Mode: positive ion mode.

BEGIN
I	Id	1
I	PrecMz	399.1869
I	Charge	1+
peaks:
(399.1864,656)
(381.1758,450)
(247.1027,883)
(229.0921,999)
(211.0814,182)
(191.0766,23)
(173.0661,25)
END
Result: No confident match or formula. Eluted at 3.1 min.

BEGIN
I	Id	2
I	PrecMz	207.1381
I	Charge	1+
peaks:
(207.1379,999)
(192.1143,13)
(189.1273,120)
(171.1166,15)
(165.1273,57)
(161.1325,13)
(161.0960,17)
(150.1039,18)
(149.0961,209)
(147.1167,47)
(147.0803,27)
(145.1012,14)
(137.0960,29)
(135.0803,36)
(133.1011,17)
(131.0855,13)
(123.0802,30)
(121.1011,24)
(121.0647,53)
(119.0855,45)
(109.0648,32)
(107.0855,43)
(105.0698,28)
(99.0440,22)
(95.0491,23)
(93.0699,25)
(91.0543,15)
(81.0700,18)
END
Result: The ion is C13H19O2+. Estimated probability 1.00. Eluted at 3.1 min.
Peaks: m/z 81.0700 C6H9+; m/z 91.0543 C7H7+; m/z 93.0699 C7H9+; m/z 95.0491 C6H7O+; m/z 99.0440 C5H7O2+; m/z 105.0698 C8H9+; m/z 107.0855 C8H11+; m/z 109.0648 C7H9O+ loss of C6H10O; m/z 119.0855 C9H11+ loss of C4H8O2; m/z 121.0647 C8H9O+ loss of C5H10O; m/z 121.1011 C9H13+ loss of C4H6O2; m/z 123.0802 C8H11O+ loss of C5H8O; m/z 131.0855 C10H11+ loss of C3H8O2; m/z 135.0803 C9H11O+ loss of C4H8O; m/z 137.0960 C9H13O+ loss of C4H6O; m/z 145.1012 C11H13+ loss of C2H6O2; m/z 147.0803 C10H11O+ loss of C3H8O; m/z 147.1167 C11H15+ loss of C2H4O2; m/z 149.0961 C10H13O+ loss of C3H6O; m/z 161.0960 C11H13O+ loss of C2H6O; m/z 161.1325 C12H17+ loss of CH2O2; m/z 165.1273 C11H17O+ loss of C2H2O; m/z 171.1166 C13H15+ loss of 2 H2O; m/z 189.1273 C13H17O+ loss of H2O; m/z 207.1379 C13H19O2+ (precursor)

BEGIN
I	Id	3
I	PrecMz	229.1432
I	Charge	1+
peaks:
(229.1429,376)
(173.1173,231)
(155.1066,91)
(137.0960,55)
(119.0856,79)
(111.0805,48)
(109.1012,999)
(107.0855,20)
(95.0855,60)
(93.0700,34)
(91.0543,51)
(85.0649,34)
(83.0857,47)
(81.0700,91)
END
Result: Ion C12H21O4+, likely [M+H]+ of C12H20O4; structure open. Estimated probability 0.92. Eluted at 3.1 min.
Peaks: m/z 81.0700 C6H9+; m/z 83.0857 C6H11+; m/z 91.0543 C7H7+; m/z 95.0855 C7H11+; m/z 109.1012 C8H13+; m/z 111.0805 C7H11O+; m/z 119.0856 C9H11+; m/z 137.0960 C9H13O+ loss of C3H8O3; m/z 155.1066 C9H15O2+ loss of C3H6O2; m/z 173.1173 C9H17O3+ loss of C3H4O; m/z 229.1429 C12H21O4+ (precursor)

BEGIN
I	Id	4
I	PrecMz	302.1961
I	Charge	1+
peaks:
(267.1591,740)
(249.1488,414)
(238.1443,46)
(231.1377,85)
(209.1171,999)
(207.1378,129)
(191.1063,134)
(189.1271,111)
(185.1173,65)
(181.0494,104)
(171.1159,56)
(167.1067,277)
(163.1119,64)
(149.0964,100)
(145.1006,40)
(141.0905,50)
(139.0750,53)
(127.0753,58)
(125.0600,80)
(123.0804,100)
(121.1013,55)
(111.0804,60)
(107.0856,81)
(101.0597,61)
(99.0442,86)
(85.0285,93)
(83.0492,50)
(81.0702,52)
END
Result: Ion C15H28NO5+, likely [M+NH4]+ of C15H24O5; structure open. Estimated probability 0.98. Eluted at 3.1 min.
Peaks: m/z 81.0702 C6H9+; m/z 83.0492 C5H7O+; m/z 85.0285 C4H5O2+; m/z 99.0442 C5H7O2+; m/z 101.0597 C5H9O2+; m/z 107.0856 C8H11+; m/z 111.0804 C7H11O+; m/z 121.1013 C9H13+; m/z 123.0804 C8H11O+; m/z 125.0600 C7H9O2+; m/z 127.0753 C7H11O2+; m/z 139.0750 C8H11O2+; m/z 141.0905 C8H13O2+; m/z 149.0964 C10H13O+; m/z 163.1119 C11H15O+; m/z 167.1067 C10H15O2+; m/z 171.1159 C13H15+; m/z 185.1173 C10H17O3+; m/z 189.1271 C13H17O+; m/z 191.1063 C12H15O2+; m/z 207.1378 C13H19O2+ loss of C2H9NO3; m/z 209.1171 C12H17O3+ loss of C3H11NO2; m/z 231.1377 C15H19O2+ loss of H9NO3; m/z 238.1443 C13H20NO3+ loss of C2H8O2; m/z 249.1488 C15H21O3+ loss of 2 H2O + NH3; m/z 267.1591 C15H23O4+ loss of H2O + NH3

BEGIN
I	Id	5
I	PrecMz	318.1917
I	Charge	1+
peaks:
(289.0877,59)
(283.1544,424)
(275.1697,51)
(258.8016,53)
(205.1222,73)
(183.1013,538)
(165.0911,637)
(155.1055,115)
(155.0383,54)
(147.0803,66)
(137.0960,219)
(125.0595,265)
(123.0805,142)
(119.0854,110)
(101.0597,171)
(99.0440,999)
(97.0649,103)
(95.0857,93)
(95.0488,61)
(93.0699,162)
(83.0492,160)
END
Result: Ion C15H28NO6+, likely [M+NH4]+ of C15H24O6; structure open. Estimated probability 0.90. Eluted at 3.2 min.
Peaks: m/z 83.0492 C5H7O+; m/z 93.0699 C7H9+; m/z 95.0488 C6H7O+; m/z 95.0857 C7H11+; m/z 97.0649 C6H9O+; m/z 99.0440 C5H7O2+; m/z 101.0597 C5H9O2+; m/z 119.0854 C9H11+; m/z 123.0805 C8H11O+; m/z 125.0595 C7H9O2+; m/z 137.0960 C9H13O+; m/z 147.0803 C10H11O+; m/z 165.0911 C10H13O2+; m/z 183.1013 C10H15O3+; m/z 205.1222 C13H17O2+; m/z 283.1544 C15H23O5+ loss of H2O + NH3

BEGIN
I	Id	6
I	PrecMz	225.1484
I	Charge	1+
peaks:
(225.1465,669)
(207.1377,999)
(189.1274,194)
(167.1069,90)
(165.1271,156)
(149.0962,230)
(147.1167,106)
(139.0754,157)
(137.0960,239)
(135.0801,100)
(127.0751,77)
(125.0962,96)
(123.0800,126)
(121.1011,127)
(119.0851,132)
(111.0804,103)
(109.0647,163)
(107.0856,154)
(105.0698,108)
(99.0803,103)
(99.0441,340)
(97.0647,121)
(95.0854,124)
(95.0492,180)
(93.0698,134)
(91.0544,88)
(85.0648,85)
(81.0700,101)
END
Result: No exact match. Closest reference: 2-(6-hydroxy-6-methyloctyl)-2H-furan-5-one, CCC(C)(O)CCCCCC1C=CC(=O)O1 ([M+H-H2O]+ 209.1536), shifted by +15.9949 (+O). That gives C13H21O3+. The formula is firmer than the structure. Eluted at 3.2 min.
Peaks: m/z 81.0700 C6H9+; m/z 85.0648 C5H9O+; m/z 91.0544 C7H7+; m/z 93.0698 C7H9+; m/z 95.0492 C6H7O+; m/z 95.0854 C7H11+; m/z 97.0647 C6H9O+; m/z 99.0441 C5H7O2+; m/z 99.0803 C6H11O+; m/z 105.0698 C8H9+; m/z 107.0856 C8H11+; m/z 109.0647 C7H9O+; m/z 111.0804 C7H11O+; m/z 119.0851 C9H11+; m/z 121.1011 C9H13+; m/z 123.0800 C8H11O+; m/z 125.0962 C8H13O+; m/z 127.0751 C7H11O2+ loss of C6H10O; m/z 135.0801 C9H11O+ loss of C4H10O2; m/z 137.0960 C9H13O+ loss of C4H8O2; m/z 139.0754 C8H11O2+ loss of C5H10O; m/z 147.1167 C11H15+ loss of C2H6O3; m/z 149.0962 C10H13O+ loss of C3H8O2; m/z 165.1271 C11H17O+ loss of C2H4O2; m/z 167.1069 C10H15O2+ loss of C3H6O; m/z 189.1274 C13H17O+ loss of 2 H2O; m/z 207.1377 C13H19O2+ loss of H2O; m/z 225.1465 C13H21O3+ (precursor)

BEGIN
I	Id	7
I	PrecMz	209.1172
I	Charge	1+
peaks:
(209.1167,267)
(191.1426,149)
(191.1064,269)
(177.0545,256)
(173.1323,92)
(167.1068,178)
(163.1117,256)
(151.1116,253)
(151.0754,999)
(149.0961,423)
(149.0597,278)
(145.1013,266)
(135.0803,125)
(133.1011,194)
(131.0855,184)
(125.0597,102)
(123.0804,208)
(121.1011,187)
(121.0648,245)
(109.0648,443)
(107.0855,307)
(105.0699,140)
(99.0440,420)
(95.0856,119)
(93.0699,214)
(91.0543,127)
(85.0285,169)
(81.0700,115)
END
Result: The ion is C12H17O3+. Estimated probability 1.00. Eluted at 3.2 min.
Peaks: m/z 81.0700 C6H9+; m/z 85.0285 C4H5O2+; m/z 91.0543 C7H7+; m/z 93.0699 C7H9+; m/z 95.0856 C7H11+; m/z 99.0440 C5H7O2+; m/z 105.0699 C8H9+; m/z 107.0855 C8H11+; m/z 109.0648 C7H9O+; m/z 121.0648 C8H9O+ loss of C4H8O2; m/z 121.1011 C9H13+ loss of C3H4O3; m/z 123.0804 C8H11O+ loss of C4H6O2; m/z 125.0597 C7H9O2+ loss of C5H8O; m/z 131.0855 C10H11+ loss of C2H6O3; m/z 135.0803 C9H11O+ loss of C3H6O2; m/z 145.1013 C11H13+ loss of CH2O2 + H2O; m/z 149.0597 C9H9O2+ loss of C3H8O; m/z 149.0961 C10H13O+ loss of C2H4O2; m/z 151.0754 C9H11O2+ loss of C3H6O; m/z 151.1116 C10H15O+ loss of C2H2O2; m/z 163.1117 C11H15O+ loss of CH2O2; m/z 167.1068 C10H15O2+ loss of C2H2O; m/z 191.1064 C12H15O2+ loss of H2O; m/z 209.1167 C12H17O3+ (precursor)

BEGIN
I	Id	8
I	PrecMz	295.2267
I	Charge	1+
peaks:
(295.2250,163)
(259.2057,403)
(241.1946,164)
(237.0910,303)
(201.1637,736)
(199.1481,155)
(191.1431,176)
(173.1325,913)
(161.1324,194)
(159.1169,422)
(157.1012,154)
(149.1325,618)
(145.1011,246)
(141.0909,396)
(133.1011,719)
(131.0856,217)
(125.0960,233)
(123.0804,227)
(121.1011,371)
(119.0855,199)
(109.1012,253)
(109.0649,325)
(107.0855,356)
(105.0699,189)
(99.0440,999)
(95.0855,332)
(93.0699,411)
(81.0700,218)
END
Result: Ion C18H31O3+, likely [M+H]+ of C18H30O3; structure open. Estimated probability 0.89. Eluted at 3.2 min.
Peaks: m/z 81.0700 C6H9+; m/z 93.0699 C7H9+; m/z 95.0855 C7H11+; m/z 99.0440 C5H7O2+; m/z 105.0699 C8H9+; m/z 107.0855 C8H11+; m/z 109.0649 C7H9O+; m/z 109.1012 C8H13+; m/z 119.0855 C9H11+; m/z 121.1011 C9H13+; m/z 123.0804 C8H11O+; m/z 125.0960 C8H13O+; m/z 131.0856 C10H11+; m/z 141.0909 C8H13O2+; m/z 145.1011 C11H13+; m/z 149.1325 C11H17+; m/z 157.1012 C12H13+; m/z 159.1169 C12H15+; m/z 161.1324 C12H17+; m/z 191.1431 C13H19O+; m/z 199.1481 C15H19+ loss of C3H12O3; m/z 201.1637 C15H21+ loss of C3H10O3; m/z 241.1946 C18H25+ loss of 3 H2O; m/z 259.2057 C18H27O+ loss of 2 H2O; m/z 295.2250 C18H31O3+ (precursor)

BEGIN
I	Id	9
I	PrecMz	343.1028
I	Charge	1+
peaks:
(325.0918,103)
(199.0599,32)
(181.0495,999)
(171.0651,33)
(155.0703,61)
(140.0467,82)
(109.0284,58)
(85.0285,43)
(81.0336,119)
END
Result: The ion is C15H19O9+. Estimated probability 1.00. Eluted at 3.3 min.
Peaks: m/z 81.0336 C5H5O+; m/z 85.0285 C4H5O2+; m/z 109.0284 C6H5O2+; m/z 155.0703 C8H11O3+; m/z 181.0495 C9H9O4+; m/z 325.0918 C15H17O8+ loss of H2O

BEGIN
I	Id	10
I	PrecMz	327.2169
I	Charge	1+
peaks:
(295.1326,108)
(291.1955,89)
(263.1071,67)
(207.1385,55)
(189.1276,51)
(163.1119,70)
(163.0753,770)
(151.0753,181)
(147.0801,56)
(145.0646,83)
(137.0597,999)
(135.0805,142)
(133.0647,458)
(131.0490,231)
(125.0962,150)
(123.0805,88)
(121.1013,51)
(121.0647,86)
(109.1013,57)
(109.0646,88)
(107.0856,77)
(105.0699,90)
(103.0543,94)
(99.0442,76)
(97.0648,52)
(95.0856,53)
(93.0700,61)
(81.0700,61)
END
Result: The ion is C18H31O5+. Estimated probability 0.93. Eluted at 3.3 min.
Peaks: m/z 81.0700 C6H9+; m/z 93.0700 C7H9+; m/z 95.0856 C7H11+; m/z 97.0648 C6H9O+; m/z 99.0442 C5H7O2+; m/z 103.0543 C8H7+; m/z 105.0699 C8H9+; m/z 107.0856 C8H11+; m/z 109.0646 C7H9O+; m/z 109.1013 C8H13+; m/z 121.0647 C8H9O+; m/z 121.1013 C9H13+; m/z 123.0805 C8H11O+; m/z 125.0962 C8H13O+; m/z 131.0490 C9H7O+; m/z 133.0647 C9H9O+; m/z 135.0805 C9H11O+; m/z 137.0597 C8H9O2+; m/z 145.0646 C10H9O+; m/z 147.0801 C10H11O+; m/z 151.0753 C9H11O2+; m/z 163.0753 C10H11O2+; m/z 163.1119 C11H15O+; m/z 207.1385 C13H19O2+; m/z 291.1955 C18H27O3+ loss of 2 H2O

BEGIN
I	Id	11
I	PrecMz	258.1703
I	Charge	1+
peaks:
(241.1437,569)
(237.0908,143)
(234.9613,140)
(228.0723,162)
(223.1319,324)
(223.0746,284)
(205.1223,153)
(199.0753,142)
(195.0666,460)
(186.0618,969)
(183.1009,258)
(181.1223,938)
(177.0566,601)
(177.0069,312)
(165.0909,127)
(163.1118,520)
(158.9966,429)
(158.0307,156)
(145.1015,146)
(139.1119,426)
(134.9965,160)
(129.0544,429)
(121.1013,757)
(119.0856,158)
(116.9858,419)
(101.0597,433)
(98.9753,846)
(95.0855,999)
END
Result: Ion C13H24NO4+, likely [M+NH4]+ of C13H20O4; structure open. Estimated probability 0.93. Eluted at 3.3 min.
Peaks: m/z 95.0855 C7H11+; m/z 101.0597 C5H9O2+; m/z 119.0856 C9H11+; m/z 121.1013 C9H13+; m/z 129.0544 C6H9O3+; m/z 139.1119 C9H15O+; m/z 145.1015 C11H13+; m/z 163.1118 C11H15O+ loss of C2H9NO3; m/z 165.0909 C10H13O2+ loss of C3H11NO2; m/z 181.1223 C11H17O2+ loss of C2H7NO2; m/z 183.1009 C10H15O3+ loss of C3H9NO; m/z 205.1223 C13H17O2+ loss of 2 H2O + NH3; m/z 223.1319 C13H19O3+ loss of H2O + NH3; m/z 241.1437 C13H21O4+ loss of NH3

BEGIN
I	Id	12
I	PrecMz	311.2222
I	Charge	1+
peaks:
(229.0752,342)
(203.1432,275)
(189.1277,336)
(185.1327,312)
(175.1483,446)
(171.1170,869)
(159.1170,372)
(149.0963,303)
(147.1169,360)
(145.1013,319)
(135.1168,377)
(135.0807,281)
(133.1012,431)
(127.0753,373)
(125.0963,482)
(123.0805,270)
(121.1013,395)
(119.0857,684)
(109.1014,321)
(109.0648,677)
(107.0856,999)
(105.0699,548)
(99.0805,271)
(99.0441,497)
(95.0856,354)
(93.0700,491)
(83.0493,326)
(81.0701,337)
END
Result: The ion is C18H31O4+. Estimated probability 0.96. Eluted at 3.3 min.
Peaks: m/z 81.0701 C6H9+; m/z 83.0493 C5H7O+; m/z 93.0700 C7H9+; m/z 95.0856 C7H11+; m/z 99.0441 C5H7O2+; m/z 99.0805 C6H11O+; m/z 105.0699 C8H9+; m/z 107.0856 C8H11+; m/z 109.0648 C7H9O+; m/z 109.1014 C8H13+; m/z 119.0857 C9H11+; m/z 121.1013 C9H13+; m/z 123.0805 C8H11O+; m/z 125.0963 C8H13O+; m/z 127.0753 C7H11O2+; m/z 135.0807 C9H11O+; m/z 135.1168 C10H15+; m/z 145.1013 C11H13+; m/z 147.1169 C11H15+; m/z 149.0963 C10H13O+; m/z 159.1170 C12H15+; m/z 171.1170 C13H15+; m/z 175.1483 C13H19+

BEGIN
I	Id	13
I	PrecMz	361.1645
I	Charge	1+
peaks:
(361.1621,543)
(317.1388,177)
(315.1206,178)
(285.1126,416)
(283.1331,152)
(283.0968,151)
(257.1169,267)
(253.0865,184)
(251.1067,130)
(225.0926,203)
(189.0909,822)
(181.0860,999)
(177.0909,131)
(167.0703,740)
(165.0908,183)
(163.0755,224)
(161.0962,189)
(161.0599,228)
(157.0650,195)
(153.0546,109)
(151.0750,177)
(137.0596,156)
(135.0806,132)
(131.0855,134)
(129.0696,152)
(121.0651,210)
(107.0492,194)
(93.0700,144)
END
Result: Not annotated. Eluted at 3.4 min.

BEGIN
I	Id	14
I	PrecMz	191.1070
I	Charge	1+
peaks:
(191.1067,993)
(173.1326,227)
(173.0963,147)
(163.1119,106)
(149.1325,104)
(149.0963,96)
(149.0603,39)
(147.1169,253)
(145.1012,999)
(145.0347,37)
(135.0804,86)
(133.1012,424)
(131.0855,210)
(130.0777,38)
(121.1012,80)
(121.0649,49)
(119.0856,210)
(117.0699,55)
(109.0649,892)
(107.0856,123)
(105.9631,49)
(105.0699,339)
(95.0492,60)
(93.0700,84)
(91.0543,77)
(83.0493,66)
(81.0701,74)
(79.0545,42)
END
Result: The ion is C12H15O2+. Estimated probability 1.00. Eluted at 3.4 min.
Peaks: m/z 79.0545 C6H7+; m/z 81.0701 C6H9+; m/z 83.0493 C5H7O+; m/z 91.0543 C7H7+; m/z 93.0700 C7H9+ loss of C5H6O2; m/z 95.0492 C6H7O+ loss of C6H8O; m/z 105.0699 C8H9+ loss of C4H6O2; m/z 107.0856 C8H11+ loss of C4H4O2; m/z 109.0649 C7H9O+ loss of C5H6O; m/z 117.0699 C9H9+ loss of C3H6O2; m/z 119.0856 C9H11+ loss of C3H4O2; m/z 121.0649 C8H9O+ loss of C4H6O; m/z 121.1012 C9H13+ loss of C3H2O2; m/z 131.0855 C10H11+ loss of C2H4O2; m/z 135.0804 C9H11O+ loss of C3H4O; m/z 145.1012 C11H13+ loss of CH2O2; m/z 147.1169 C11H15+ loss of CO2; m/z 149.0963 C10H13O+ loss of C2H2O; m/z 163.1119 C11H15O+ loss of CO; m/z 173.0963 C12H13O+ loss of H2O; m/z 191.1067 C12H15O2+ (precursor)

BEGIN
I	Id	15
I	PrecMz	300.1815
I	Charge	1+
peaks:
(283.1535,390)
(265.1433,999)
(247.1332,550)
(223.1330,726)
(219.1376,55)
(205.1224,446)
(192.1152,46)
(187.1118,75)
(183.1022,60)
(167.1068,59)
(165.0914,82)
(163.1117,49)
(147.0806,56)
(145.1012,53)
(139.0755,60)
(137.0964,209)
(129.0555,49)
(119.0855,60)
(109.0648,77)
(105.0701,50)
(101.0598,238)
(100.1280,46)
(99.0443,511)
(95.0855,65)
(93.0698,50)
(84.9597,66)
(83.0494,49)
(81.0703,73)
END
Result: Ion C15H26NO5+, likely [M+NH4]+ of C15H22O5; structure open. Estimated probability 0.98. Eluted at 3.4 min.
Peaks: m/z 81.0703 C6H9+; m/z 83.0494 C5H7O+; m/z 93.0698 C7H9+; m/z 95.0855 C7H11+; m/z 99.0443 C5H7O2+; m/z 101.0598 C5H9O2+; m/z 105.0701 C8H9+; m/z 109.0648 C7H9O+; m/z 119.0855 C9H11+; m/z 129.0555 C6H9O3+; m/z 137.0964 C9H13O+; m/z 139.0755 C8H11O2+; m/z 145.1012 C11H13+; m/z 147.0806 C10H11O+; m/z 163.1117 C11H15O+; m/z 165.0914 C10H13O2+; m/z 167.1068 C10H15O2+; m/z 183.1022 C10H15O3+; m/z 187.1118 C13H15O+; m/z 205.1224 C13H17O2+ loss of C2H9NO3; m/z 219.1376 C14H19O2+ loss of CH7NO3; m/z 223.1330 C13H19O3+ loss of C2H7NO2; m/z 247.1332 C15H19O3+ loss of 2 H2O + NH3; m/z 265.1433 C15H21O4+ loss of H2O + NH3; m/z 283.1535 C15H23O5+ loss of NH3
Structure candidates for C15H22O5 [M+NH4]+, most likely first: 2,5,8,11,14-Pentadecanepentone, CC(=O)CCC(=O)CCC(=O)CCC(=O)CCC(C)=O (0.13); not listed (0.87)

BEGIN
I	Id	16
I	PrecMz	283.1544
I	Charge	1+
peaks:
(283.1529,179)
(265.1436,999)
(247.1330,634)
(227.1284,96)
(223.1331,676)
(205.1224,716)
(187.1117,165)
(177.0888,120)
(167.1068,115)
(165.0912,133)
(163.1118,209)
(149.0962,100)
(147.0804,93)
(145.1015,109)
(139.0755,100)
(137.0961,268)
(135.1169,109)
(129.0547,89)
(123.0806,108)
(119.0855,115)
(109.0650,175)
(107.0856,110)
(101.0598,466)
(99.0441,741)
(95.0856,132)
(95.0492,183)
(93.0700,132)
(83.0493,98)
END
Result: The ion is C15H23O5+. Estimated probability 1.00. Eluted at 3.4 min.
Peaks: m/z 83.0493 C5H7O+; m/z 93.0700 C7H9+; m/z 95.0492 C6H7O+; m/z 95.0856 C7H11+; m/z 99.0441 C5H7O2+; m/z 101.0598 C5H9O2+; m/z 107.0856 C8H11+; m/z 109.0650 C7H9O+; m/z 119.0855 C9H11+; m/z 123.0806 C8H11O+; m/z 129.0547 C6H9O3+; m/z 135.1169 C10H15+; m/z 137.0961 C9H13O+; m/z 139.0755 C8H11O2+; m/z 145.1015 C11H13+; m/z 147.0804 C10H11O+; m/z 149.0962 C10H13O+; m/z 163.1118 C11H15O+; m/z 165.0912 C10H13O2+; m/z 167.1068 C10H15O2+; m/z 187.1117 C13H15O+ loss of C2H8O4; m/z 205.1224 C13H17O2+ loss of C2H6O3; m/z 223.1331 C13H19O3+ loss of C2H4O2; m/z 227.1284 C12H19O4+ loss of C3H4O; m/z 247.1330 C15H19O3+ loss of 2 H2O; m/z 265.1436 C15H21O4+ loss of H2O; m/z 283.1529 C15H23O5+ (precursor)

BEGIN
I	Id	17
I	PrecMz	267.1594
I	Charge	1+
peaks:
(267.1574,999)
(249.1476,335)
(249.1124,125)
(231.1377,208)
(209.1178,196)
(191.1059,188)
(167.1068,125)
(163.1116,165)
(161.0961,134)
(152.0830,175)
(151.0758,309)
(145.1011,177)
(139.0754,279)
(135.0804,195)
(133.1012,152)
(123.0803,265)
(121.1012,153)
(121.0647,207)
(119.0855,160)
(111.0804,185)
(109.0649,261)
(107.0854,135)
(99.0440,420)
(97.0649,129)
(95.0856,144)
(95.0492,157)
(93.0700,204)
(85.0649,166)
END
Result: No confident match or formula. Eluted at 3.4 min.

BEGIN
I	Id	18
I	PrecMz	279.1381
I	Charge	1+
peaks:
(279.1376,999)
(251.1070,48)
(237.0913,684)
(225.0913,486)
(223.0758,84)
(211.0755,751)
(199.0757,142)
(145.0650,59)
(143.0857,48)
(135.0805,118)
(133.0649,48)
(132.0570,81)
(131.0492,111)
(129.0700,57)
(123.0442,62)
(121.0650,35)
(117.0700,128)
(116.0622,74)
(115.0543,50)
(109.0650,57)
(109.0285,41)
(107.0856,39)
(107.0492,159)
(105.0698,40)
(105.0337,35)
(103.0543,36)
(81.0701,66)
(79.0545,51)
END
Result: The ion is C19H19O2+. Estimated probability 0.99. Eluted at 3.4 min.
Peaks: m/z 79.0545 C6H7+; m/z 81.0701 C6H9+; m/z 103.0543 C8H7+; m/z 105.0337 C7H5O+; m/z 105.0698 C8H9+; m/z 107.0492 C7H7O+; m/z 107.0856 C8H11+; m/z 109.0285 C6H5O2+; m/z 109.0650 C7H9O+; m/z 115.0543 C9H7+; m/z 117.0700 C9H9+; m/z 121.0650 C8H9O+; m/z 123.0442 C7H7O2+; m/z 129.0700 C10H9+; m/z 131.0492 C9H7O+; m/z 132.0570 C9H8O+•; m/z 133.0649 C9H9O+; m/z 135.0805 C9H11O+; m/z 143.0857 C11H11+; m/z 145.0650 C10H9O+; m/z 199.0757 C13H11O2+ loss of C6H8; m/z 211.0755 C14H11O2+ loss of C5H8; m/z 223.0758 C15H11O2+ loss of C4H8; m/z 225.0913 C15H13O2+ loss of C4H6; m/z 237.0913 C16H13O2+ loss of C3H6; m/z 251.1070 C17H15O2+ loss of C2H4; m/z 279.1376 C19H19O2+ (precursor)

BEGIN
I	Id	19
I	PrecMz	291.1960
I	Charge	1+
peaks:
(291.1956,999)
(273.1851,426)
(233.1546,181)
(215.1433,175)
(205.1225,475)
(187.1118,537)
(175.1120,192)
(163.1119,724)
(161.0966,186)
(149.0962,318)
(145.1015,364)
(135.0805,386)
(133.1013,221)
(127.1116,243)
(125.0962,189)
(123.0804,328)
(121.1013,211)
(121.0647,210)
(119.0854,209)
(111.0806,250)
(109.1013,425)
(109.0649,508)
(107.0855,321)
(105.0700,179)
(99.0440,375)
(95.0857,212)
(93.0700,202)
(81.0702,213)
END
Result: The ion is C18H27O3+. Estimated probability 1.00. Eluted at 3.4 min.
Peaks: m/z 81.0702 C6H9+; m/z 93.0700 C7H9+; m/z 95.0857 C7H11+; m/z 99.0440 C5H7O2+; m/z 105.0700 C8H9+; m/z 107.0855 C8H11+; m/z 109.0649 C7H9O+; m/z 109.1013 C8H13+; m/z 111.0806 C7H11O+; m/z 119.0854 C9H11+; m/z 121.0647 C8H9O+; m/z 121.1013 C9H13+; m/z 123.0804 C8H11O+; m/z 125.0962 C8H13O+; m/z 127.1116 C8H15O+; m/z 135.0805 C9H11O+; m/z 145.1015 C11H13+; m/z 149.0962 C10H13O+; m/z 161.0966 C11H13O+; m/z 163.1119 C11H15O+; m/z 175.1120 C12H15O+; m/z 187.1118 C13H15O+; m/z 205.1225 C13H17O2+ loss of C5H10O; m/z 215.1433 C15H19O+ loss of C3H8O2; m/z 273.1851 C18H25O2+ loss of H2O; m/z 291.1956 C18H27O3+ (precursor)

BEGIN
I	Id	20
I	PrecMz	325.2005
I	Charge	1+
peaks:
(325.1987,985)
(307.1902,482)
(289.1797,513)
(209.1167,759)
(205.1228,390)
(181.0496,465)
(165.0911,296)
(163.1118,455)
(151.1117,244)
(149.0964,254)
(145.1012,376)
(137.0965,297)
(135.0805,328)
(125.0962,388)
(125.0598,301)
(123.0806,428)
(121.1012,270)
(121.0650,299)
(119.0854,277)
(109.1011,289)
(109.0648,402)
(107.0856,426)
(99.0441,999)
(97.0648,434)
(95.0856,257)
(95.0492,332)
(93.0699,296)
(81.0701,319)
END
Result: Unknown. Eluted at 3.5 min.

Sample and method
Organism listed for the study: Homo sapiens
Acquired on: Q Exactive
Preparation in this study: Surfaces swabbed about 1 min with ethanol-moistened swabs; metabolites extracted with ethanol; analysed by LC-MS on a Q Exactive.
Material: surface swab
Setting: house
Extract: ethanol
Dataset: Homechem LCMS data
Keywords: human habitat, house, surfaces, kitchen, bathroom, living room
